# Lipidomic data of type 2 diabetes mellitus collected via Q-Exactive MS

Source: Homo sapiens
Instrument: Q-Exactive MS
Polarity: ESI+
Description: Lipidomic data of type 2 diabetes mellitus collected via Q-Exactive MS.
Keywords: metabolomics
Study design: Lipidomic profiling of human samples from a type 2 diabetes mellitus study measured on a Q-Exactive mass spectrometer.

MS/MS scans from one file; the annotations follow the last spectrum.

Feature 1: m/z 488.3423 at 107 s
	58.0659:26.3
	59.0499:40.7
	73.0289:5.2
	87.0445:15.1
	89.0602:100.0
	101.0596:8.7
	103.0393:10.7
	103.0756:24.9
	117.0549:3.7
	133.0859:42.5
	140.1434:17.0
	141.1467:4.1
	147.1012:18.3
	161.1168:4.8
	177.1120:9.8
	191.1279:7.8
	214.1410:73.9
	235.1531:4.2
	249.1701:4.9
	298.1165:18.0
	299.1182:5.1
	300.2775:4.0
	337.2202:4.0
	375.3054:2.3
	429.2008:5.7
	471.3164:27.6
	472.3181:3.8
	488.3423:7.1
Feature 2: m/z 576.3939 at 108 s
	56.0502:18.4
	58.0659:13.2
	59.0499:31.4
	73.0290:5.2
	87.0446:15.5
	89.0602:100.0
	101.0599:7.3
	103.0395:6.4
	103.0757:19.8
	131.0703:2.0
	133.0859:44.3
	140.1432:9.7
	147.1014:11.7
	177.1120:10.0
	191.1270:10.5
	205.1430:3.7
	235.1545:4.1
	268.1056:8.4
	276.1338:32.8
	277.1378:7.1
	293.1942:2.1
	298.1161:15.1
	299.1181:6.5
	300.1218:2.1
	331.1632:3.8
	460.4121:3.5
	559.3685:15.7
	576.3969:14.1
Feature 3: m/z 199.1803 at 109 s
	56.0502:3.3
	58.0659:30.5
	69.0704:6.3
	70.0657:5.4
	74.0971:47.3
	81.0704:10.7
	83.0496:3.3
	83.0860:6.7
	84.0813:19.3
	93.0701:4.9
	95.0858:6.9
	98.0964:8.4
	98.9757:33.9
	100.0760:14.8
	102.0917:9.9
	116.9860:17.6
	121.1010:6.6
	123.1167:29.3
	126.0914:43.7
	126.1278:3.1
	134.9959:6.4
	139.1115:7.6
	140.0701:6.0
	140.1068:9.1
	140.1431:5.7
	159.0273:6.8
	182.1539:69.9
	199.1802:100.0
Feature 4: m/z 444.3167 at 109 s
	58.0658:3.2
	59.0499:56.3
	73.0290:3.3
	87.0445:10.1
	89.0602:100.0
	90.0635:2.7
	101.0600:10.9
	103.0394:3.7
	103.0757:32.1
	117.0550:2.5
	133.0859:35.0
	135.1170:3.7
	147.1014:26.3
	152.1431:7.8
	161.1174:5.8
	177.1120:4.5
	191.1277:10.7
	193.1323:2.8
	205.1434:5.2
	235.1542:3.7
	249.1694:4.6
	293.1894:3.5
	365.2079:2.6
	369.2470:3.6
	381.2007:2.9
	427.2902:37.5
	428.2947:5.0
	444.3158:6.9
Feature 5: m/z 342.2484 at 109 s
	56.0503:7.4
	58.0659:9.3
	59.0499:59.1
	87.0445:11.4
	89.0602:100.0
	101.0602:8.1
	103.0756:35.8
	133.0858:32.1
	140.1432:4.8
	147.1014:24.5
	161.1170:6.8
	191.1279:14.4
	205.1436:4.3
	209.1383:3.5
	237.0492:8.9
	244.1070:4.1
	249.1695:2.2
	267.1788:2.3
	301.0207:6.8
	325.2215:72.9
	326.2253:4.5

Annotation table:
1 (488.3423): The ion is C22H50NO10+. Class: Organooxygen compounds.
2 (576.3939): C26H58NO12+; most likely C26H54O12 as [M+NH4]+. No structure assigned.
Ranked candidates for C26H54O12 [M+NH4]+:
- COCCOCCOCCOCCOCCOCCOCCOCCOCCOCCOCCOC(C)C 0.21
- CCCOCCOCCOCCOCCOCCOCCOCCOCCOCCOCCOCCOC 0.09
- CCCOCCOCCOCCOCC(COCCOCCOCCOC)OCCOCCOCCOC 0.04
- something else 0.66
3 (199.1803): C11H23N2O+; most likely C11H22N2O as [M+H]+. No structure assigned. (p = 0.81).
Ranked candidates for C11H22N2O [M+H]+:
- N-(2,2,6,6-tetramethylpiperidin-4-yl)acetamide, CC(=O)NC1CC(C)(C)NC(C)(C)C1 0.41
- something else 0.59
4 (444.3167): C20H46NO9+; most likely C20H42O9 as [M+NH4]+. No structure assigned. (p = 0.92)
5 (342.2484): C15H36NO7+; most likely C15H32O7 as [M+NH4]+. No structure assigned. Class: Organooxygen compounds. (p = 0.97).
Ranked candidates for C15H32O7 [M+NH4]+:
- CCOCCOCCOCCOCCOCCOCCOC 0.11
- COCCOCCCOCCOCCOCCOCCOC (in silico) 0.08
- OCCCOCCCOCCCOCCOCCOCCO (in silico) 0.03
- something else 0.78
